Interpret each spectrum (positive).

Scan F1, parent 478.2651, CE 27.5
[69.0707:620] (C5H9+); [81.0706:970] (C6H9+); [93.0705:820] (C7H9+); [95.0861:2539] (C7H11+); [105.0188:950] (C3H5O4+); [107.0860:2290] (C8H11+); [121.1015:3240] (C9H13+); [177.1640:10000] (C13H21+); [195.1746:800] (C13H23O+); [316.0899:1120]
Call: Likely formula C22H36O10 ([M+NH4]+, ion C22H40NO10+).

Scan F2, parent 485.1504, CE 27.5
[61.0293:2330] (C2H5O2+); [71.0500:2271] (C4H7O+); [85.0291:10000] (C4H5O2+); [91.0396:2571] (C3H7O3+); [97.0289:2681] (C5H5O2+); [129.0548:2410] (C6H9O3+); [141.0184:4961] (C6H5O4+); [145.0501:1930] (C6H9O4+); [163.0602:4480] (C6H11O5+); [183.0289:2040] (C8H7O5+)
Call: Ion formula C18H29O15+; adduct and structure open.

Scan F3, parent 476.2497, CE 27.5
[81.0707:1780] (C6H9+); [93.0705:1810] (C7H9+); [97.0655:1510] (C6H9O+); [105.0705:1680] (C8H9+); [107.0861:1851] (C8H11+); [119.0860:3560] (C9H11+); [133.1015:4141] (C10H13+); [135.1171:1870] (C10H15+); [175.1484:10000] (C13H19+); [193.1590:2271] (C13H21O+)
Call: Likely formula C22H34O10 ([M+NH4]+, ion C22H38NO10+). Class: Prenol lipids.

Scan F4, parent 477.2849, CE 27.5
[55.0552:4551] (C4H7+); [67.0551:4451] (C5H7+); [79.0550:5049] (C6H7+); [81.0342:4871] (C5H5O+); [81.0707:3999] (C6H9+); [97.1018:3259] (C7H13+); [267.1594:3889] (C15H23O4+); [385.2376:5869] (C24H33O4+ (C3H8O3 lost)); [459.2745:10000] (C27H39O6+ (H2O lost)); [477.2830:4961] (C27H41O7+ (precursor))
Call: Ion formula C27H41O7+; adduct and structure open.

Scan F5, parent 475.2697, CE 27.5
[55.0552:1780] (C4H7+); [67.0551:2040] (C5H7+); [79.0550:2140] (C6H7+); [81.0706:1910] (C6H9+); [91.0550:1460] (C7H7+); [161.0601:2030] (C10H9O2+); [383.2219:5371] (C24H31O4+ (C3H8O3 lost)); [401.2325:2200] (C24H33O5+ (C3H6O2 lost)); [457.2588:4751] (C27H37O6+ (H2O lost)); [475.2697:10000] (C27H39O7+ (precursor))
Call: Ion formula C27H39O7+; adduct and structure open.

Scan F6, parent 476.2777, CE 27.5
[55.0552:610] (C4H7+); [57.0345:620] (C3H5O+); [67.0551:2629] (C5H7+); [69.0708:670] (C5H9+); [79.0550:1360] (C6H7+); [81.0706:2220] (C6H9+); [93.0705:1510] (C7H9+); [95.0862:1880] (C7H11+); [107.0860:700] (C8H11+); [335.2582:10000] (C21H35O3+ (C2H8NO4P lost))
Call: Fragments are those of a lysophosphatidylethanolamine. Mass fits LPE 18:3, C23H42NO7P, as [M+H]+.

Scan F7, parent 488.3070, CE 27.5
[57.0344:600] (C3H5O+); [59.0501:10000] (C3H7O+); [117.0914:3279] (C6H13O2+); [168.0056:560]; [175.1331:1400] (C9H19O3+); [183.0291:1660] (C8H7O5+); [309.2274:4719] (C15H33O6+ (C6H13NO5 lost)); [395.1130:1020]; [397.1290:2030]; [427.1392:720]
Call: Likely formula C21H42O11 ([M+NH4]+, ion C21H46NO11+).

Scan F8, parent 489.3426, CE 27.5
[67.0551:3000] (C5H7+); [81.0706:10000] (C6H9+); [93.0705:3149] (C7H9+); [95.0862:8989] (C7H11+); [107.0860:3350] (C8H11+); [109.1016:5449] (C8H13+); [121.1015:2871] (C9H13+); [123.1172:3259] (C9H15+); [149.1328:3931] (C11H17+); [291.2686:3550]
Call: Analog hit: a known compound | C=C1C(OC2OC(CO)C(O)C(O)C2O)CC2C(C)(C)C(O)CCC2(C)C1CCC(C)=CCO | [M+H]+ | delta +4.0313 | +H4. Ion C26H49O8+, neutral C26H48O8. The link is tentative.

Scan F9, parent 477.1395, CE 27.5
[69.0344:590] (C4H5O+); [85.0291:1110] (C4H5O2+); [226.0626:960]; [254.0576:2749] (C15H10O4+•); [282.0525:2111] (C16H10O5+•); [300.0631:1150] (C16H12O6+•); [315.0863:10000] (C17H15O6+ (C6H10O5 lost)); [357.0970:510] (C19H17O7+ (C4H8O4 lost)); [477.1395:2271] (C23H25O11+ (precursor))
Call: [M+H]+ of C23H24O11: linaroside, COc1ccc(-c2cc(=O)c3c(O)c(OC)c(OC4OC(CO)C(O)C(O)C4O)cc3o2)cc1, or an isomer much like it. Class: Flavonoids.

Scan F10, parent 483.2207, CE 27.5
[81.0706:760] (C6H9+); [93.0705:540] (C7H9+); [95.0863:600] (C7H11+); [107.0862:640] (C8H11+); [121.1015:930] (C9H13+); [245.0638:530] (C8H14NaO7+); [286.1729:1100]; [289.0533:10000] (C9H14NaO9+ (C13H22O lost)); [465.2110:1290] (C22H34NaO9+ (H2O lost)); [483.2209:9380] (C22H36NaO10+ (precursor))
Call: Likely formula C22H36O10 ([M+Na]+, ion C22H36NaO10+).

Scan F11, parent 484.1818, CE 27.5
[82.0659:2209] (C5H8N+); [89.0392:470] (C7H5+); [100.0763:1570] (C5H10NO+); [117.0339:1790] (C8H5O+); [128.0709:1010] (C6H10NO2+); [145.0286:4910] (C9H5O2+); [146.0813:5249] (C6H12NO3+); [149.0600:570] (C9H9O2+); [177.0548:10000] (C10H9O3+); [484.1813:2400] (C22H30NO11+ (precursor))
Call: Likely formula C22H29NO11 ([M+H]+, ion C22H30NO11+).

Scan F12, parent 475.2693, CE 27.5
[55.0551:1910] (C4H7+); [67.0550:2881] (C5H7+); [79.0550:2561] (C6H7+); [81.0705:2380] (C6H9+); [93.0705:1920] (C7H9+); [161.0599:1820] (C10H9O2+); [383.2213:5601] (C24H31O4+ (C3H8O3 lost)); [401.2321:2360] (C24H33O5+ (C3H6O2 lost)); [457.2584:5132] (C27H37O6+ (H2O lost)); [475.2686:10000] (C27H39O7+ (precursor))
Call: Ion formula C27H39O7+; adduct and structure open.

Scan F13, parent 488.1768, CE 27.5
[57.0708:470] (C4H9+); [85.0291:310]; [149.0235:10000] (C8H5O3+); [167.0342:670] (C8H7O4+); [223.0967:1930] (C12H15O4+)
Call: Likely formula C21H26O12 ([M+NH4]+, ion C21H30NO12+). Class: Carboxylic acids and derivatives.
Chance of each structure for C21H26O12 [M+NH4]+: 0.17 CCCCOC(=O)c1ccccc1C(=O)OC1OC(COC(=O)CC(=O)O)C(O)C(O)C1O (in silico); 0.83 not listed

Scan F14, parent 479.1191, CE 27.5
[61.0293:320] (C2H5O2+); [69.0343:480] (C4H5O+); [85.0291:1020] (C4H5O2+); [97.0290:390] (C5H5O2+); [153.0182:350] (C7H5O4+); [301.0345:320]; [302.0423:2930] (C15H10O7+•); [317.0657:10000] (C16H13O7+ (C6H10O5 lost))
Call: [M+H]+, C22H22O12, c1(OC)cc(-c2oc3cc(O)cc(O)c3c(=O)c2OC2OC(CO)C(O)C(O)C2O)ccc1O, Isorhamnetin-3-O-glucoside [level 2] Could also be COc1c(-c2ccc(O)c(OC3OC(CO)C(O)C(O)C3O)c2)oc2cc(O)cc(O)c2c1=O. (Flavonoids).

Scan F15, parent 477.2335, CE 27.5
[55.0551:3259] (C4H7+); [67.0551:3049] (C5H7+); [79.0549:3140] (C6H7+); [81.0706:3320] (C6H9+); [107.0859:2639] (C8H11+); [109.1016:4160] (C8H13+); [211.1695:7002] (C13H23O2+); [229.1800:10000] (C13H25O3+); [385.2377:3320]; [459.2746:4451]
Call: Likely formula C22H36O11 ([M+H]+, ion C22H37O11+).

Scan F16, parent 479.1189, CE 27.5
[61.0293:560]; [85.0292:630] (C4H5O2+); [153.0184:580] (C7H5O4+); [274.0474:390]; [285.0392:360] (C15H9O6+ (C7H14O6 lost)); [302.0421:1760] (C15H10O7+•); [317.0653:10000] (C16H13O7+ (C6H10O5 lost))
Call: [M+H]+, C22H22O12, COc1cc(-c2oc3cc(O)cc(O)c3c(=O)c2OC2OC(CO)C(O)C(O)C2O)ccc1O, Isorhamnetin-3-O-glucoside [level 2] Isomers are not excluded. Compound class: Flavonoids.

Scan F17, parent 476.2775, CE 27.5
[55.0551:1080] (C4H7+); [62.0609:3450] (C2H8NO+); [67.0551:2480] (C5H7+); [79.0549:1420] (C6H7+); [81.0706:2400] (C6H9+); [91.0548:1020] (C7H7+); [93.0705:2111] (C7H9+); [95.0861:1851] (C7H11+); [304.2632:2510] (C20H34NO+ (C3H9O6P lost)); [335.2581:10000] (C21H35O3+ (C2H8NO4P lost))
Call: Level 3: LPE 18:3 | C23H42NO7P | [M+H]+. The chain is known only by its carbons and double bonds.

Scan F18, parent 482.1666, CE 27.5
[69.0344:1310] (C4H5O+); [78.0346:1510] (C5H4N+); [81.0343:2230] (C5H5O+); [85.0291:1400] (C4H5O2+); [106.0293:6328] (C6H4NO+); [109.0289:1591] (C6H5O2+); [124.0396:10000] (C6H6NO2+); [137.0600:1050] (C8H9O2+); [250.0714:3630] (C12H12NO5+); [268.0818:4690] (C12H14NO6+)
Call: Ion formula C22H28NO11+; adduct and structure open. Class: Organooxygen compounds.

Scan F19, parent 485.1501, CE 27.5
[61.0294:2070] (C2H5O2+); [71.0499:1750] (C4H7O+); [85.0291:10000] (C4H5O2+); [91.0396:2571] (C3H7O3+); [97.0290:2600] (C5H5O2+); [127.0392:2070] (C6H7O3+); [129.0549:1730] (C6H9O3+); [141.0183:4980] (C6H5O4+); [145.0498:2290] (C6H9O4+); [163.0603:4309] (C6H11O5+)
Call: Ion formula C18H29O15+; adduct and structure open. Class: Organooxygen compounds.

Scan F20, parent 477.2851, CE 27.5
[55.0551:4021] (C4H7+); [67.0551:5088] (C5H7+); [79.0550:5698] (C6H7+); [81.0342:6909] (C5H5O+); [81.0706:5869] (C6H9+); [91.0548:7979] (C7H7+); [105.0703:4709] (C8H9+); [267.1593:6919] (C15H23O4+); [385.2373:4590] (C24H33O4+ (C3H8O3 lost)); [459.2742:10000] (C27H39O6+ (H2O lost))
Call: Ion formula C27H41O7+; adduct and structure open.

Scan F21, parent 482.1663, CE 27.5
[78.0347:1720] (C5H4N+); [81.0343:2539] (C5H5O+); [98.0971:2700] (C6H12N+); [106.0294:6191] (C6H4NO+); [109.0290:1500] (C6H5O2+); [124.0397:10000] (C6H6NO2+); [137.0599:1281] (C8H9O2+); [143.0819:1580]; [250.0715:3159] (C12H12NO5+); [268.0819:4280] (C12H14NO6+)
Call: Likely formula C22H27NO11 ([M+H]+, ion C22H28NO11+). Class: Organooxygen compounds.
Chance of each structure for C22H27NO11 [M+H]+: 0.13 COc1cc(C(O)C(O)CO)ccc1OC1OC(COC(=O)c2cccnc2)C(O)C(O)C1O (in silico); 0.87 not listed

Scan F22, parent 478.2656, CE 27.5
[81.0707:960] (C6H9+); [93.0706:780] (C7H9+); [95.0863:2240] (C7H11+); [105.0188:900] (C3H5O4+); [107.0862:1770] (C8H11+); [121.1017:3110] (C9H13+); [177.1642:10000] (C13H21+); [195.1750:910] (C13H23O+); [315.0869:700]; [316.0903:1730]
Call: Likely formula C22H36O10 ([M+NH4]+, ion C22H40NO10+).

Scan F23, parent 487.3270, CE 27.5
[67.0551:3689] (C5H7+); [81.0706:10000] (C6H9+); [93.0706:4399] (C7H9+); [95.0861:8169] (C7H11+); [105.0704:3940] (C8H9+); [107.0860:3989] (C8H11+); [109.1016:5659] (C8H13+); [119.0859:3169] (C9H11+); [121.1017:3291] (C9H13+); [289.2536:3459]
Call: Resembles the [M+H]+ spectrum of a known compound (C=C1C(OC2OC(CO)C(O)C(O)C2O)CC2C(C)(C)C(O)CCC2(C)C1CCC(C)=CCO, m/z 485.3109); the precursor differs by +H2. Likely C26H46O8, observed as [M+H]+. The link is tentative.

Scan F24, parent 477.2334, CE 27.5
[55.0551:2130] (C4H7+); [67.0551:1830] (C5H7+); [69.0343:1570] (C4H5O+); [81.0706:1870] (C6H9+); [83.0498:1940] (C5H7O+); [109.1017:3301] (C8H13+); [169.1226:2140] (C10H17O2+); [211.1694:5420] (C13H23O2+); [229.1800:10000] (C13H25O3+); [459.2738:1949]
Call: Likely formula C22H36O11 ([M+H]+, ion C22H37O11+).

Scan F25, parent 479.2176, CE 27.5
[56.0504:6982] (C3H6N+); [61.0116:4221] (C2H5S+); [74.0609:10000] (C3H8NO+); [86.0972:3049] (C5H12N+); [104.0534:7930] (C4H10NS+); [126.0553:2321] (C6H8NO2+); [215.1392:4700] (C10H19N2O3+); [233.1498:8872] (C10H21N2O4+); [247.0750:4451]; [348.1227:3911] (C13H22N3O6S+ (C6H13NO2 lost))
Call: Likely formula C19H34N4O8S ([M+H]+, ion C19H35N4O8S+).
Chance of each structure for C19H34N4O8S [M+H]+: 0.13 CSCCC(N)C(=O)NC(CC(=O)O)C(=O)NC(C(=O)NC(CC(C)C)C(=O)O)C(C)O (in silico); 0.04 CCC(C)C(NC(=O)C(NC(=O)C(CC(=O)O)NC(=O)C(N)CCSC)C(C)O)C(=O)O (in silico); 0.83 not listed

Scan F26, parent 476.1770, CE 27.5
[105.0705:4541] (C8H9+); [133.0652:5459] (C9H9O+); [147.0443:2111] (C9H7O2+); [161.0601:10000] (C10H9O2+); [173.0603:2120] (C11H9O2+); [193.0864:8262] (C11H13O3+); [219.0656:1830] (C12H11O4+); [243.0658:1740] (C14H11O4+); [261.0764:2469] (C14H13O5+); [279.0871:2159] (C14H15O6+ (C6H15NO6 lost))
Call: Ion formula C20H30NO12+; adduct and structure open.

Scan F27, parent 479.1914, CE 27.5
[149.0236:110] (C8H5O3+); [203.0533:100] (C6H12NaO6+); [245.0786:130] (C12H14NaO4+); [261.0735:170] (C12H14NaO5+); [275.1104:500] (C10H20NaO7+); [299.1258:240] (C16H20NaO4+ (C6H12O6 lost)); [317.0667:230]; [317.1366:230] (C16H22NaO5+ (C6H10O5 lost)); [423.1264:140] (C18H24NaO10+ (C4H8 lost)); [479.1894:10000] (C22H32NaO10+ (precursor))
Call: Likely formula C22H32O10 ([M+Na]+, ion C22H32NaO10+).

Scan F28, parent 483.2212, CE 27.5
[81.0707:440] (C6H9+); [93.0704:470] (C7H9+); [95.0862:560] (C7H11+); [107.0861:550] (C8H11+); [121.1016:740] (C9H13+); [245.0641:450] (C8H14NaO7+); [289.0534:10000] (C9H14NaO9+ (C13H22O lost)); [483.2214:4961] (C22H36NaO10+ (precursor))
Call: Likely formula C22H36O10 ([M+Na]+, ion C22H36NaO10+).

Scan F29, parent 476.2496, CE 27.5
[71.0499:4600] (C4H7O+); [85.0291:3420] (C4H5O2+); [87.0083:1600] (C3H3O3+); [121.1015:3411] (C9H13+); [123.1171:3110] (C9H15+); [127.0392:2170] (C6H7O3+); [175.1484:2209] (C13H19+); [177.1640:6021] (C13H21+); [193.1589:10000] (C13H21O+); [211.1694:5981] (C13H23O2+)
Call: Likely formula C22H34O10 ([M+NH4]+, ion C22H38NO10+).
Chance of each structure for C22H34O10 [M+NH4]+: 0.30 CC1=CC(=O)CC(C)(C)C1CCC(C)OC1OC(COC(=O)CC(=O)O)C(O)C(O)C1O; 0.70 not listed

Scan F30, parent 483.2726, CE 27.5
[55.0552:1860] (C4H7+); [57.0345:700] (C3H5O+); [57.0709:920] (C4H9+); [69.0708:2440] (C5H9+); [71.0864:550] (C5H11+); [81.0707:520] (C6H9+); [83.0863:1880] (C6H11+); [97.1019:1070] (C7H13+); [98.9849:730] (H4O4P+); [311.2585:10000] (C19H35O3+ (C3H9O6P lost))
Call: Likely formula C22H43O9P ([M+H]+, ion C22H44O9P+). Class: Glycerophospholipids.

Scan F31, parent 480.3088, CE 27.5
[55.0552:1210] (C4H7+); [67.0552:1040] (C5H7+); [69.0707:1650] (C5H9+); [81.0706:1120] (C6H9+); [83.0863:1120] (C6H11+); [93.0704:610] (C7H9+); [95.0861:990] (C7H11+); [97.1016:700] (C7H13+); [121.1018:600] (C9H13+); [339.2898:10000] (C21H39O3+ (C2H8NO4P lost))
Call: Lipid: LPE 18:1 (C23H46NO7P, [M+H]+). The chain is known only by its carbons and double bonds.

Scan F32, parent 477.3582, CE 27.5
[57.0708:3889] (C4H9+); [69.0708:6089] (C5H9+); [81.0707:10000] (C6H9+); [83.0862:3601] (C6H11+); [93.0705:3560] (C7H9+); [95.0862:7959] (C7H11+); [109.1018:3711] (C8H13+); [137.0599:8892] (C8H9O2+); [183.0655:3511] (C9H11O4+); [459.3490:3921] (C29H47O4+ (H2O lost))
Call: Ion formula C29H49O5+; adduct and structure open.

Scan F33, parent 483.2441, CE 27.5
[69.0343:2260] (C4H5O+); [81.0707:2010] (C6H9+); [85.0291:2800] (C4H5O2+); [97.0290:2639] (C5H5O2+); [106.0292:1720]; [115.0394:2180] (C5H7O3+); [124.0397:2791]; [133.0496:1899] (C5H9O4+); [135.1170:2050] (C10H15+); [153.1276:10000] (C10H17O+)
Call: Likely formula C21H38O12 ([M+H]+, ion C21H39O12+).

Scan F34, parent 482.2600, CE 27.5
[69.0343:1240] (C4H5O+); [71.0500:1100]; [81.0706:1360] (C6H9+); [85.0291:1100] (C4H5O2+); [93.0705:940] (C7H9+); [97.0290:1340] (C5H5O2+); [115.0394:1880] (C5H7O3+); [133.0498:1840] (C5H9O4+); [135.1171:1670] (C10H15+); [153.1276:10000] (C10H17O+)
Call: Level 3: related to the [M+NH4]+ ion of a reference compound, CC(O)C=CC1C(C)CC(OC2OC(COC3OCC(O)(CO)C3O)C(O)C(O)C2O)CC1(C)C, with -C3H6 (-42.0470 Da). Formula C21H36O11, [M+NH4]+. The formula is firmer than the structure.

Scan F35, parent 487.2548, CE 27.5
[81.0707:10000] (C6H9+); [85.0292:6450] (C4H5O2+); [93.0706:4810] (C7H9+); [95.0862:7158] (C7H11+); [105.0704:5479] (C8H9+); [107.0861:8472] (C8H11+); [109.1016:5420] (C8H13+); [119.0860:6299] (C9H11+); [135.1170:6631] (C10H15+); [203.1800:4570] (C15H23+)
Call: Ion formula C24H39O10+; adduct and structure open.

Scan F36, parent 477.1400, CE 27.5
[69.0344:720] (C4H5O+); [85.0293:1120] (C4H5O2+); [211.1697:650]; [226.0630:870]; [229.1805:1080]; [254.0579:2450] (C15H10O4+•); [282.0528:1980] (C16H10O5+•); [300.0633:1180] (C16H12O6+•); [315.0868:10000] (C17H15O6+ (C6H10O5 lost)); [477.1402:2310] (C23H25O11+ (precursor))
Call: [M+H]+ of C23H24O11: linaroside, COc1ccc(-c2cc(=O)c3c(O)c(OC)c(OC4OC(CO)C(O)C(O)C4O)cc3o2)cc1, or an isomer much like it.

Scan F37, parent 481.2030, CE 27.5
[85.0291:8032] (C4H5O2+); [97.0290:3220] (C5H5O2+); [127.0393:2061] (C6H7O3+); [140.0707:5962] (C7H10NO2+); [145.0497:3120] (C6H9O4+); [164.0706:1780] (C9H10NO2+); [178.0864:1710] (C10H12NO2+); [182.0814:10000] (C9H12NO3+); [206.0814:4570] (C11H12NO3+); [302.1237:1840] (C13H20NO7+ (C6H13NO5 lost))
Call: Likely formula C19H29NO12 ([M+NH4]+, ion C19H33N2O12+).

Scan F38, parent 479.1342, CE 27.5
[137.0599:5601] (C8H9O2+); [222.0677:3081] (C15H10O2+•); [301.0710:4910] (C16H13O6+ (C10H10O3 lost)); [309.0394:3181] (C17H9O6+ (C9H14O3 lost)); [338.0423:2759] (C18H10O7+•); [343.0818:5732] (C18H15O7+ (C8H8O2 lost)); [353.0658:10000] (C19H13O7+ (C7H10O2 lost)); [385.0921:4109] (C20H17O8+ (C6H6O lost)); [405.0973:7661] (C23H17O7+ (C3H6O2 lost)); [447.1079:7329] (C25H19O8+ (CH4O lost))
Call: Likely formula C26H22O9 ([M+H]+, ion C26H23O9+).
